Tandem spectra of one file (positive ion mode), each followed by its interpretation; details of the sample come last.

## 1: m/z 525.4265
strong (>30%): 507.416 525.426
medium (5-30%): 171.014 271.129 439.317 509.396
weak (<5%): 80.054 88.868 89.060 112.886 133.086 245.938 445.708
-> C30H57N2O5+ fits the precursor and fragments; [M+H]+ of C30H56N2O5. Structure not assigned. RT = 7.2 min.
Peaks: m/z 525.426 C30H57N2O5+ (precursor) | m/z 509.396 C29H53N2O5+ (loss of CH4) | m/z 507.416 C30H55N2O4+ (loss of H2O) | m/z 439.317 C24H43N2O5+ (loss of C6H14) | m/z 271.129 C12H19N2O5+

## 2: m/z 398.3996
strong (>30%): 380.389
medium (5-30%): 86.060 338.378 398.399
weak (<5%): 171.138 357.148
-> C25H52NO2+; most likely C25H51NO2 as [M+H]+. No structure assigned. RT = 7.6 min.
Structure candidates for C25H51NO2 [M+H]+, most likely first: N-(3-hydroxypropyl)docosanamide, CCCCCCCCCCCCCCCCCCCCCC(=O)NCCCO (18%) | N-(2-hydroxypropyl)docosanamide, CCCCCCCCCCCCCCCCCCCCCC(=O)NCC(C)O (8%) | something else (74%)
Peaks: m/z 398.399 C25H52NO2+ (precursor) | m/z 380.389 C25H50NO+ (loss of H2O) | m/z 338.378 C23H48N+ (loss of C2H4O2) | m/z 171.138 C10H19O2+ | m/z 86.060 C4H8NO+

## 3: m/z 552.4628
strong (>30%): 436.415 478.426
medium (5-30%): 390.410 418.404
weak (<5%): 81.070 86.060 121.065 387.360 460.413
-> Formula only (level 4): ion C33H62NO5+; adduct uncertain. RT = 7.6 min.
Peaks: m/z 478.426 C30H56NO3+ (loss of C3H6O2) | m/z 436.415 C28H54NO2+ | m/z 418.404 C28H52NO+ | m/z 390.410 C27H52N+

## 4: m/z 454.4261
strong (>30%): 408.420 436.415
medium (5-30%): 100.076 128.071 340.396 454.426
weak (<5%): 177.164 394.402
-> C28H56NO3+; most likely C28H55NO3 as [M+H]+. No structure assigned. Likely class: Fatty Acyls. RT = 7.8 min.
Peaks: m/z 454.426 C28H56NO3+ (precursor) | m/z 436.415 C28H54NO2+ (loss of H2O) | m/z 408.420 C27H54NO+ (loss of CH2O2) | m/z 128.071 C6H10NO2+ | m/z 100.076 C5H10NO+

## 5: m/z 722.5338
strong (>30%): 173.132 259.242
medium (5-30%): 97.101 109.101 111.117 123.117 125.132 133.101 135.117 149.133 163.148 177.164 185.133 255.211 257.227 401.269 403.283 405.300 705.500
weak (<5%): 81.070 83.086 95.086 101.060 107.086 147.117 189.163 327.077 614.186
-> C45H72NO6+; most likely C45H68O6 as [M+NH4]+. No structure assigned. Likely class: Prenol lipids. RT = 7.8 min.
Structure candidates for C45H68O6 [M+NH4]+, most likely first: CC(C)c1ccc2c(c1)CCC1C(C)(C(=O)OCC(CO)(CO)COC(=O)C3(C)CCCC4(C)C5CCC(C(C)C)C=C5CCC34)CCCC21C (in silico) (8%) | CC(C)C1=CC2=CCC3C(C)(C(=O)OCCOCCOCOC(=O)C4(C)CCCC5(C)C6CCC(C(C)C)=CC6=CCC45)CCCC3(C)C2CC1 (3%) | something else (89%)
Peaks: m/z 405.300 C25H41O4+ | m/z 403.283 C25H39O4+ | m/z 401.269 C25H37O4+ | m/z 259.242 C19H31+ | m/z 257.227 C19H29+ | m/z 255.211 C19H27+ | m/z 185.133 C14H17+ | m/z 177.164 C13H21+ | m/z 173.132 C13H17+ | m/z 163.148 C12H19+ | m/z 149.133 C11H17+ | m/z 147.117 C11H15+ | m/z 135.117 C10H15+ | m/z 125.132 C9H17+ | m/z 123.117 C9H15+ | m/z 111.117 C8H15+ | m/z 109.101 C8H13+ | m/z 97.101 C7H13+ | m/z 95.086 C7H11+

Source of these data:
Acquired on: Q Exactive
Sample: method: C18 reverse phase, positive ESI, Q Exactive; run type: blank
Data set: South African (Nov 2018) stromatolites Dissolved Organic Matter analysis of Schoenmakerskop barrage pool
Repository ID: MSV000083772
